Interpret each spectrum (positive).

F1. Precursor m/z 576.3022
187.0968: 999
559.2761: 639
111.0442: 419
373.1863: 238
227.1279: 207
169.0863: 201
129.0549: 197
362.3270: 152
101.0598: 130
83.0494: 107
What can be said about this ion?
C27H46NO12+; most likely C27H42O12 as [M+NH4]+. No structure assigned. (p = 0.89). RT 10.0 min.
Annotated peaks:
- 83.0494: C5H7O+
- 101.0598: C5H9O2+
- 111.0442: C6H7O2+
- 129.0549: C6H9O3+
- 169.0863: C9H13O3+
- 187.0968: C9H15O4+
- 227.1279: C12H19O4+
- 373.1863: C18H29O8+
- 559.2761: C27H43O12+ (loss of NH3)

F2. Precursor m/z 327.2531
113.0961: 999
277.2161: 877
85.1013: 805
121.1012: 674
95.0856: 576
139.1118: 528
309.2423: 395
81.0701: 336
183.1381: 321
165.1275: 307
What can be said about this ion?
C19H35O4+; most likely C19H34O4 as [M+H]+. No structure assigned. Likely class: Fatty Acyls. (p = 0.95). RT 10.1 min.
Annotated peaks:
- 81.0701: C6H9+
- 85.1013: C6H13+
- 95.0856: C7H11+
- 113.0961: C7H13O+
- 121.1012: C9H13+
- 139.1118: C9H15O+
- 165.1275: C11H17O+
- 183.1381: C11H19O2+
- 277.2161: C18H29O2+ (loss of CH6O2)
- 309.2423: C19H33O3+ (loss of H2O)

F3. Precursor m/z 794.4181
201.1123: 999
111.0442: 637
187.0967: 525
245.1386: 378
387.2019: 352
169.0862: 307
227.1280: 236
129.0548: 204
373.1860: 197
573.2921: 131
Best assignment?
C37H64NO17+; most likely C37H60O17 as [M+NH4]+. No structure assigned. (p = 0.90). RT 10.1 min.
Annotated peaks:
- 111.0442: C6H7O2+
- 129.0548: C6H9O3+
- 169.0862: C9H13O3+
- 187.0967: C9H15O4+
- 201.1123: C10H17O4+
- 227.1280: C12H19O4+
- 245.1386: C12H21O5+
- 373.1860: C18H29O8+
- 387.2019: C19H31O8+
- 573.2921: C28H45O12+

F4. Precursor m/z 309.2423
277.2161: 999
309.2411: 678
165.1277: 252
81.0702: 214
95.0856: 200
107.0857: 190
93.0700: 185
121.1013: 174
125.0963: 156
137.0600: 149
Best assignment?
Ion formula C19H33O3+; adduct and structure open. (p = 1.00) Co-elutes with F2, which gives this ion as a fragment: possibly formed in the source. RT 10.1 min.
Annotated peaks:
- 81.0702: C6H9+
- 93.0700: C7H9+
- 95.0856: C7H11+
- 107.0857: C8H11+
- 121.1013: C9H13+
- 125.0963: C8H13O+
- 137.0600: C8H9O2+
- 165.1277: C11H17O+
- 277.2161: C18H29O2+ (loss of CH4O)
- 309.2411: precursor

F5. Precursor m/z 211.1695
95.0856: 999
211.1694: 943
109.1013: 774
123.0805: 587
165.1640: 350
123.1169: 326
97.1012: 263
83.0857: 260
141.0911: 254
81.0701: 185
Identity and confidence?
C13H23O2+; most likely C13H22O2 as [M+H]+. No structure assigned. (p = 0.99). RT 10.1 min.
Annotated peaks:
- 81.0701: C6H9+
- 83.0857: C6H11+
- 95.0856: C7H11+
- 97.1012: C7H13+
- 109.1013: C8H13+
- 123.0805: C8H11O+ (loss of C5H12O)
- 123.1169: C9H15+ (loss of C4H8O2)
- 141.0911: C8H13O2+ (loss of C5H10)
- 165.1640: C12H21+ (loss of CH2O2)
- 211.1694: precursor

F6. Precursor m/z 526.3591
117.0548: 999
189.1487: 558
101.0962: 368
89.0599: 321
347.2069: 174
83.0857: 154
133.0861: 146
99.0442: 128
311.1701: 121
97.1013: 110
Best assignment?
C25H52NO10+; most likely C25H48O10 as [M+NH4]+. No structure assigned. (p = 0.95). RT 10.1 min.
Annotated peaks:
- 83.0857: C6H11+
- 89.0599: C4H9O2+
- 97.1013: C7H13+
- 99.0442: C5H7O2+
- 101.0962: C6H13O+
- 117.0548: C5H9O3+
- 133.0861: C6H13O3+
- 189.1487: C10H21O3+
- 311.1701: C13H27O8+
Chance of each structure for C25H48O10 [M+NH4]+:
- 18% bis[2-[2-(2-butoxyethoxy)ethoxy]ethyl] pentanedioate, CCCCOCCOCCOCCOC(=O)CCCC(=O)OCCOCCOCCOCCCC
- 82% not listed

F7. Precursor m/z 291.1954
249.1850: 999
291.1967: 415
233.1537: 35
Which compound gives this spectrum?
Ion formula C18H27O3+; adduct and structure open. (p = 1.00). RT 10.1 min.
Annotated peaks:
- 249.1850: C16H25O2+ (loss of C2H2O)
- 291.1967: precursor

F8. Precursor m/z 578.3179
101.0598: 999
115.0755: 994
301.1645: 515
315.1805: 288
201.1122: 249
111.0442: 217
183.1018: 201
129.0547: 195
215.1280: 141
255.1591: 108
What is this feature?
C27H48NO12+; most likely C27H44O12 as [M+NH4]+. No structure assigned. (p = 0.95). RT 10.1 min.
Annotated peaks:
- 101.0598: C5H9O2+
- 111.0442: C6H7O2+
- 115.0755: C6H11O2+
- 129.0547: C6H9O3+
- 183.1018: C10H15O3+
- 201.1122: C10H17O4+
- 215.1280: C11H19O4+
- 255.1591: C14H23O4+
- 301.1645: C15H25O6+
- 315.1805: C16H27O6+

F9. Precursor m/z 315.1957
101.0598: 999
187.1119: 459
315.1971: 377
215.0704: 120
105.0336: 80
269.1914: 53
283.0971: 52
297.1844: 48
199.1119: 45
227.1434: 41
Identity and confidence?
Ion formula C20H27O3+; adduct and structure open. Likely class: Prenol lipids. (p = 1.00). RT 10.2 min.
Annotated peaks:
- 101.0598: C5H9O2+
- 105.0336: C7H5O+
- 187.1119: C13H15O+
- 199.1119: C14H15O+
- 215.0704: C13H11O3+
- 227.1434: C16H19O+ (loss of C4H8O2)
- 297.1844: C20H25O2+ (loss of H2O)
- 315.1971: precursor

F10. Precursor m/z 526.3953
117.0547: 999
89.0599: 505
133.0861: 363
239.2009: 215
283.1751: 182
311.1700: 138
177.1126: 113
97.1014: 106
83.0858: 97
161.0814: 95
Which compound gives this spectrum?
C26H56NO9+; most likely C26H52O9 as [M+NH4]+. No structure assigned. (p = 0.99). RT 10.2 min.
Annotated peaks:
- 83.0858: C6H11+
- 89.0599: C4H9O2+
- 97.1014: C7H13+
- 117.0547: C5H9O3+
- 133.0861: C6H13O3+
- 161.0814: C7H13O4+
- 177.1126: C8H17O4+
- 239.2009: C15H27O2+
- 283.1751: C12H27O7+
- 311.1700: C13H27O8+

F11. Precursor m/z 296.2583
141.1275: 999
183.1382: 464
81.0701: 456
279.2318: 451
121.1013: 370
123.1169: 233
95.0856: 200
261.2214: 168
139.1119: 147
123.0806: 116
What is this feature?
Ion formula C18H34NO2+; adduct and structure open. (p = 1.00). RT 10.3 min.
Annotated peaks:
- 81.0701: C6H9+
- 95.0856: C7H11+
- 121.1013: C9H13+
- 123.0806: C8H11O+
- 123.1169: C9H15+
- 139.1119: C9H15O+
- 141.1275: C9H17O+
- 183.1382: C11H19O2+
- 261.2214: C18H29O+ (loss of H2O + NH3)
- 279.2318: C18H31O2+ (loss of NH3)

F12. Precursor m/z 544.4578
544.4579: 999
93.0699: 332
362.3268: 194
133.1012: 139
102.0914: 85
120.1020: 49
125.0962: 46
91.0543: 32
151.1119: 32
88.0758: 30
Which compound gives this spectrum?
Ion formula probably C31H62NO6+. (p = 0.71). RT 10.3 min.
Annotated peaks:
- 88.0758: C4H10NO+
- 91.0543: C7H7+
- 93.0699: C7H9+
- 102.0914: C5H12NO+
- 120.1020: C5H14NO2+
- 125.0962: C8H13O+
- 133.1012: C10H13+
- 151.1119: C10H15O+
- 362.3268: C20H44NO4+
- 544.4579: precursor

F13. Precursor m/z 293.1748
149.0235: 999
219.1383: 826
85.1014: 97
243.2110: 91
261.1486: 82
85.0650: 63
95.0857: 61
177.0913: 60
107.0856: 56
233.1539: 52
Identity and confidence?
Ion formula C17H25O4+; adduct and structure open. (p = 1.00). RT 10.3 min.
Annotated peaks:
- 85.0650: C5H9O+
- 85.1014: C6H13+
- 95.0857: C7H11+
- 107.0856: C8H11+
- 149.0235: C8H5O3+
- 177.0913: C11H13O2+
- 219.1383: C14H19O2+ (loss of C3H6O2)
- 233.1539: C15H21O2+ (loss of C2H4O2)
- 261.1486: C16H21O3+ (loss of CH4O)

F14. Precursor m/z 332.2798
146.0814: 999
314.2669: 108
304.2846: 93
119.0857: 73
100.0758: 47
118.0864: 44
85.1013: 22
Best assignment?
Ion formula C18H38NO4+; adduct and structure open. (p = 0.98). RT 10.3 min.
Annotated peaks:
- 100.0758: C5H10NO+
- 118.0864: C5H12NO2+
- 119.0857: C9H11+
- 146.0814: C6H12NO3+
- 304.2846: C17H38NO3+ (loss of CO)

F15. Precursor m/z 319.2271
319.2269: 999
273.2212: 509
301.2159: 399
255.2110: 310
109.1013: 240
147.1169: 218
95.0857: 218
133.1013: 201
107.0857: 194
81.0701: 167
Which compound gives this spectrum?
Ion formula C20H31O3+; adduct and structure open. Likely class: Prenol lipids. (p = 1.00). RT 10.3 min.
Annotated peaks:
- 81.0701: C6H9+
- 95.0857: C7H11+
- 107.0857: C8H11+
- 109.1013: C8H13+
- 133.1013: C10H13+
- 147.1169: C11H15+
- 255.2110: C19H27+ (loss of CH2O2 + H2O)
- 273.2212: C19H29O+ (loss of CH2O2)
- 301.2159: C20H29O2+ (loss of H2O)
- 319.2269: precursor

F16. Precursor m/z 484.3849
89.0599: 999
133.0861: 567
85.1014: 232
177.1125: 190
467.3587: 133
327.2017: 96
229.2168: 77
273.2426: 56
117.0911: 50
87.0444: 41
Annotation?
C24H54NO8+; most likely C24H50O8 as [M+NH4]+. No structure assigned. Likely class: Organooxygen compounds. (p = 0.99). RT 10.3 min.
Annotated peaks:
- 85.1014: C6H13+
- 87.0444: C4H7O2+
- 89.0599: C4H9O2+
- 117.0911: C6H13O2+
- 133.0861: C6H13O3+
- 177.1125: C8H17O4+
- 229.2168: C14H29O2+
- 327.2017: C14H31O8+
- 467.3587: C24H51O8+ (loss of NH3)
Chance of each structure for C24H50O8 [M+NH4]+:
- 50% CCCCCCCCCCOCCOCCOCCOCCOCCOCCOCCO
- 50% not listed

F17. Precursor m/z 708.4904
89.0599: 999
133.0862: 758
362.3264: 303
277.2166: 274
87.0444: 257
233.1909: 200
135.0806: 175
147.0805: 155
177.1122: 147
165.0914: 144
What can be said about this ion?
Ion formula C36H70NO12+; adduct and structure open. (p = 0.99). RT 10.4 min.
Annotated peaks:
- 87.0444: C4H7O2+
- 89.0599: C4H9O2+
- 133.0862: C6H13O3+
- 135.0806: C9H11O+
- 147.0805: C10H11O+
- 165.0914: C10H13O2+
- 177.1122: C8H17O4+
- 233.1909: C16H25O+
- 277.2166: C18H29O2+
- 362.3264: C20H44NO4+

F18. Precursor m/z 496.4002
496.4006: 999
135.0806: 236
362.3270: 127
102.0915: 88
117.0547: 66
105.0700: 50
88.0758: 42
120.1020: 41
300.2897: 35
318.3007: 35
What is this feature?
Ion formula C29H54NO5+; adduct and structure open. (p = 1.00). RT 10.4 min.
Annotated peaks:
- 88.0758: C4H10NO+
- 102.0915: C5H12NO+
- 105.0700: C8H9+
- 117.0547: C5H9O3+
- 120.1020: C5H14NO2+
- 135.0806: C9H11O+
- 300.2897: C18H38NO2+
- 318.3007: C18H40NO3+
- 362.3270: C20H44NO4+
- 496.4006: precursor

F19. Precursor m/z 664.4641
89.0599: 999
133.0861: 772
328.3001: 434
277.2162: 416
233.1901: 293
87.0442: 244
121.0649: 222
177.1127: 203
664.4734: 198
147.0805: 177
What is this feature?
Ion formula C34H66NO11+; adduct and structure open. (p = 1.00). RT 10.4 min.
Annotated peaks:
- 87.0442: C4H7O2+
- 89.0599: C4H9O2+
- 121.0649: C8H9O+
- 133.0861: C6H13O3+
- 147.0805: C10H11O+
- 177.1127: C8H17O4+
- 233.1901: C16H25O+
- 277.2162: C18H29O2+
- 328.3001: C23H38N+

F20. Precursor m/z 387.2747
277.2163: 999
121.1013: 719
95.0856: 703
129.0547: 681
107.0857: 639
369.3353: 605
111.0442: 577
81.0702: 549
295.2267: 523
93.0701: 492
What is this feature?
Ion formula C21H39O6+; adduct and structure open. (p = 0.97). RT 10.4 min.
Annotated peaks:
- 81.0702: C6H9+
- 93.0701: C7H9+
- 95.0856: C7H11+
- 107.0857: C8H11+
- 111.0442: C6H7O2+
- 121.1013: C9H13+
- 129.0547: C6H9O3+
- 277.2163: C18H29O2+
- 295.2267: C18H31O3+ (loss of C3H8O3)

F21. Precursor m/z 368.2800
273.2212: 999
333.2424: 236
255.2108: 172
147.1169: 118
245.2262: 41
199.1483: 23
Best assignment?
Ion formula C21H38NO4+; adduct and structure open. Likely class: Prenol lipids. (p = 1.00). RT 10.4 min.
Annotated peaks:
- 147.1169: C11H15+
- 245.2262: C18H29+
- 255.2108: C19H27+
- 273.2212: C19H29O+ (loss of C2H9NO3)
- 333.2424: C21H33O3+ (loss of H2O + NH3)

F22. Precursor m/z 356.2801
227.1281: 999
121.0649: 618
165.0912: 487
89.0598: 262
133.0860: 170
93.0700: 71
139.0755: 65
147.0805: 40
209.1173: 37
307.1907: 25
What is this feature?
Ion formula C20H38NO4+; adduct and structure open. Likely class: Benzene and substituted derivatives. (p = 1.00). RT 10.4 min.
Annotated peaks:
- 93.0700: C7H9+
- 121.0649: C8H9O+
- 139.0755: C8H11O2+
- 165.0912: C10H13O2+
- 227.1281: C12H19O4+

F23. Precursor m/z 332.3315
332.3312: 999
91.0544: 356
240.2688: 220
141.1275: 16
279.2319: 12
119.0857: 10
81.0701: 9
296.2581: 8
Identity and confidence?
Ion formula C23H42N+; adduct and structure open. Likely class: Benzene and substituted derivatives. (p = 1.00). RT 10.5 min.
Annotated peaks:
- 91.0544: C7H7+
- 240.2688: C16H34N+ (loss of C7H8)
- 332.3312: precursor

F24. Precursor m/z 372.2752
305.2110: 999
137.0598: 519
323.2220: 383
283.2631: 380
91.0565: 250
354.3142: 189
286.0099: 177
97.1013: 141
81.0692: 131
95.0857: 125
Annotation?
C20H38NO5+; most likely C20H34O5 as [M+NH4]+. No structure assigned. (p = 0.94). RT 10.5 min.
Annotated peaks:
- 81.0692: C6H9+
- 95.0857: C7H11+
- 97.1013: C7H13+
- 137.0598: C8H9O2+
- 283.2631: C18H35O2+ (loss of C2H3NO3)
- 305.2110: C19H29O3+ (loss of CH9NO2)
- 323.2220: C19H31O4+ (loss of CH7NO)
Chance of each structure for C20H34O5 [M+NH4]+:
- 8% COC(=O)CCCCCCCCCCCCC1(O)OC(=O)C(C)=C1C
- 7% COC1(CCCCCCCCCCCCC(=O)O)OC(=O)C(C)=C1C (in silico)
- 85% not listed

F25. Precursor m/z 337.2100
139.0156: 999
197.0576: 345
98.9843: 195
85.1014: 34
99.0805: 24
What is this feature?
No confident match or formula. RT 10.5 min.

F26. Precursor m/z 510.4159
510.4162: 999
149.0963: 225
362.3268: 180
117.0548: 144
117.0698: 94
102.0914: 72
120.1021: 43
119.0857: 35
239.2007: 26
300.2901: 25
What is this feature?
Ion formula C30H56NO5+; adduct and structure open. (p = 0.97). RT 10.5 min.
Annotated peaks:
- 102.0914: C5H12NO+
- 117.0548: C5H9O3+
- 117.0698: C9H9+
- 119.0857: C9H11+
- 120.1021: C5H14NO2+
- 149.0963: C10H13O+
- 239.2007: C15H27O2+
- 300.2901: C18H38NO2+
- 362.3268: C20H44NO4+
- 510.4162: precursor

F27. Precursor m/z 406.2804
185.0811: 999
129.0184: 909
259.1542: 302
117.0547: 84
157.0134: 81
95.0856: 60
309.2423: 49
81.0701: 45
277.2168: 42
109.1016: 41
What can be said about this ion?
C20H40NO7+; most likely C20H36O7 as [M+NH4]+. No structure assigned. Likely class: Carboxylic acids and derivatives. (p = 0.97). RT 10.5 min.
Annotated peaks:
- 81.0701: C6H9+
- 95.0856: C7H11+
- 109.1016: C8H13+
- 117.0547: C5H9O3+
- 129.0184: C5H5O4+
- 157.0134: C6H5O5+
- 185.0811: C9H13O4+
- 259.1542: C13H23O5+
- 277.2168: C18H29O2+
- 309.2423: C19H33O3+ (loss of CH7NO4)
Chance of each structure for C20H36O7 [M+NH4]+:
- 28% CCCCCCOC(=O)C(O)(CC(=O)OCCCC)CC(=O)OCCCC
- 15% CCCCCCOC(=O)CC(O)(CC(=O)OCCCC)C(=O)OCCCC (in silico)
- 4% tributyl 2-ethoxypropane-1,2,3-tricarboxylate, CCCCOC(=O)CC(CC(=O)OCCCC)(OCC)C(=O)OCCCC
- 53% not listed

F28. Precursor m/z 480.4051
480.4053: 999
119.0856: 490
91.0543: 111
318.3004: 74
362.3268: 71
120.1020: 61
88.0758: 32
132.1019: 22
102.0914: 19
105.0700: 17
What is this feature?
Ion formula C29H54NO4+; adduct and structure open. (p = 0.97). RT 10.5 min.
Annotated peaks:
- 88.0758: C4H10NO+
- 91.0543: C7H7+
- 119.0856: C9H11+
- 120.1020: C5H14NO2+
- 132.1019: C6H14NO2+
- 318.3004: C18H40NO3+
- 362.3268: C20H44NO4+
- 480.4053: precursor

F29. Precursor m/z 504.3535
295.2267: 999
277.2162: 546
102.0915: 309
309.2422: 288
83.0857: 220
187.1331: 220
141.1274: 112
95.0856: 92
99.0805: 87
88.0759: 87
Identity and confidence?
Ion formula C26H50NO8+; adduct and structure open. (p = 0.91). RT 10.5 min.
Annotated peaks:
- 83.0857: C6H11+
- 95.0856: C7H11+
- 99.0805: C6H11O+
- 141.1274: C9H17O+
- 187.1331: C10H19O3+
- 277.2162: C18H29O2+
- 295.2267: C18H31O3+
- 309.2422: C19H33O3+

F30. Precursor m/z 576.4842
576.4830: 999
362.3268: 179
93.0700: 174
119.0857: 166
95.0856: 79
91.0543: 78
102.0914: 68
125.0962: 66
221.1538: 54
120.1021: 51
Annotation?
Formula only (level 4): ion C32H66NO7+; adduct uncertain. RT 10.6 min.
Annotated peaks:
- 91.0543: C7H7+
- 93.0700: C7H9+
- 95.0856: C7H11+
- 119.0857: C9H11+
- 125.0962: C8H13O+
- 221.1538: C14H21O2+
- 362.3268: C20H44NO4+
- 576.4830: precursor

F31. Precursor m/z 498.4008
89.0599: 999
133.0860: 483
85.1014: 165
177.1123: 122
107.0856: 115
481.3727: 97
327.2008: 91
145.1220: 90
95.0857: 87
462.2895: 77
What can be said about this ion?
C25H56NO8+; most likely C25H52O8 as [M+NH4]+. No structure assigned. Likely class: Organooxygen compounds. (p = 0.95). RT 10.6 min.
Annotated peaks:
- 85.1014: C6H13+
- 89.0599: C4H9O2+
- 95.0857: C7H11+
- 107.0856: C8H11+
- 133.0860: C6H13O3+
- 145.1220: C8H17O2+
- 177.1123: C8H17O4+
- 327.2008: C14H31O8+
- 481.3727: C25H53O8+ (loss of NH3)
Chance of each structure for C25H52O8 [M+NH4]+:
- 37% CCCCCCCCCCCOCCOCCOCCOCCOCCOCCOCCO
- 63% not listed

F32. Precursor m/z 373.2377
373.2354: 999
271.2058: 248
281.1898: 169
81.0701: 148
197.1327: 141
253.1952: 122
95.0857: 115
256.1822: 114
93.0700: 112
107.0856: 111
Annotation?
Unassigned. RT 10.6 min.

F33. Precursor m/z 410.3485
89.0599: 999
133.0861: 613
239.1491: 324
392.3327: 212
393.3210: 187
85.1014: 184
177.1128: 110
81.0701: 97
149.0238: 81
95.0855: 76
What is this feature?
C21H48NO6+; most likely C21H44O6 as [M+NH4]+. No structure assigned. Likely class: Organooxygen compounds. (p = 0.94). RT 10.7 min.
Annotated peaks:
- 81.0701: C6H9+
- 85.1014: C6H13+
- 95.0855: C7H11+
- 239.1491: C10H23O6+
- 393.3210: C21H45O6+ (loss of NH3)
Chance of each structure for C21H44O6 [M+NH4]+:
- 22% 2-[2-[2-[2-(2-undecoxyethoxy)ethoxy]ethoxy]ethoxy]ethanol, CCCCCCCCCCCOCCOCCOCCOCCOCCO
- 13% CCCCCCCCCC(C)OCCOCCOCCOCCOCCO
- 65% not listed

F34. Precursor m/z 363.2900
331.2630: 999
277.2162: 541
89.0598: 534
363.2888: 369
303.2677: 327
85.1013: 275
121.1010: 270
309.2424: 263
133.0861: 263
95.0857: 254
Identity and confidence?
Ion formula C23H39O3+; adduct and structure open. (p = 0.98). RT 10.7 min.
Annotated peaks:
- 85.1013: C6H13+
- 95.0857: C7H11+
- 121.1010: C9H13+
- 277.2162: C18H29O2+ (loss of C5H10O)
- 303.2677: C21H35O+ (loss of C2H4O2)
- 309.2424: C19H33O3+ (loss of C4H6)
- 331.2630: C22H35O2+ (loss of CH4O)
- 363.2888: precursor

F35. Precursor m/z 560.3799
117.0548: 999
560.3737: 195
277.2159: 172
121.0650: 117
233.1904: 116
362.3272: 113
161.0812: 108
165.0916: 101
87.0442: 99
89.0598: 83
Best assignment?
C29H54NO9+; most likely C29H50O9 as [M+NH4]+. No structure assigned. Likely class: Benzene and substituted derivatives. (p = 0.97). RT 10.7 min.
Annotated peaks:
- 87.0442: C4H7O2+
- 89.0598: C4H9O2+
- 117.0548: C5H9O3+
- 121.0650: C8H9O+
- 161.0812: C7H13O4+
- 165.0916: C10H13O2+
- 233.1904: C16H25O+
- 277.2159: C18H29O2+
- 362.3272: C20H44NO4+
- 560.3737: precursor
Chance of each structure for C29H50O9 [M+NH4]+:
- 22% COC(=O)COCCOCCOCCOCCOCCOCCOc1ccc(C(C)(C)CC(C)(C)C)cc1 (in silico)
- 4% CCCCCCCCc1ccc(OCCOCCOCCOCCOCCOCCOCC(=O)OC)cc1
- 74% not listed

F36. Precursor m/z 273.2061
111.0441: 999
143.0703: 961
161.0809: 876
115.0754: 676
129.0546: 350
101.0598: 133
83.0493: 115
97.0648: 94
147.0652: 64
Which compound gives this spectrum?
C15H29O4+; most likely C15H28O4 as [M+H]+. No structure assigned. Likely class: Fatty Acyls. (p = 0.99). RT 10.7 min.
Annotated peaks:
- 83.0493: C5H7O+
- 97.0648: C6H9O+
- 101.0598: C5H9O2+
- 111.0441: C6H7O2+
- 115.0754: C6H11O2+
- 129.0546: C6H9O3+
- 143.0703: C7H11O3+
- 147.0652: C6H11O4+
- 161.0809: C7H13O4+

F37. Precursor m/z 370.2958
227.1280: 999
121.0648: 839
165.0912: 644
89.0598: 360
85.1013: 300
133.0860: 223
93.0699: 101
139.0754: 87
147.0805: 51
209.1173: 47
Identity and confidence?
C21H40NO4+; most likely C21H36O4 as [M+NH4]+. No structure assigned. Likely class: Phenol ethers. (p = 0.99). RT 10.7 min.
Annotated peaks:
- 85.1013: C6H13+
- 93.0699: C7H9+
- 121.0648: C8H9O+
- 139.0754: C8H11O2+
- 147.0805: C10H11O+
- 165.0912: C10H13O2+
- 227.1280: C12H19O4+
Chance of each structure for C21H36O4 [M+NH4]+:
- 29% CCCCCCC(C)(C)c1ccc(OCCOCCOCCO)cc1
- 71% not listed

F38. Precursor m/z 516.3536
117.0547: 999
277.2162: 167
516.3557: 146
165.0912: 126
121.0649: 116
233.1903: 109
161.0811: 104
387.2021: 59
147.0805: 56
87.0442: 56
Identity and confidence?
C27H50NO8+; most likely C27H46O8 as [M+NH4]+. No structure assigned. Likely class: Benzene and substituted derivatives. (p = 1.00). RT 10.7 min.
Annotated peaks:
- 87.0442: C4H7O2+
- 117.0547: C5H9O3+
- 121.0649: C8H9O+
- 147.0805: C10H11O+
- 161.0811: C7H13O4+
- 165.0912: C10H13O2+
- 233.1903: C16H25O+
- 277.2162: C18H29O2+
- 387.2021: C19H31O8+
- 516.3557: precursor
Chance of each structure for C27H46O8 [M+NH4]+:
- 23% COC(=O)COCCOCCOCCOCCOCCOc1ccc(C(C)(C)CC(C)(C)C)cc1 (in silico)
- 77% not listed

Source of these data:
Source given for the study: environmental samples
Acquired on: Q Exactive
Study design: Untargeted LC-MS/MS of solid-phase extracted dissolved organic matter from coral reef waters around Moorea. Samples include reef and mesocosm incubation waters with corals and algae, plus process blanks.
Setting: coral reef, Moorea
Extract: solid-phase extraction (PPL)
Material: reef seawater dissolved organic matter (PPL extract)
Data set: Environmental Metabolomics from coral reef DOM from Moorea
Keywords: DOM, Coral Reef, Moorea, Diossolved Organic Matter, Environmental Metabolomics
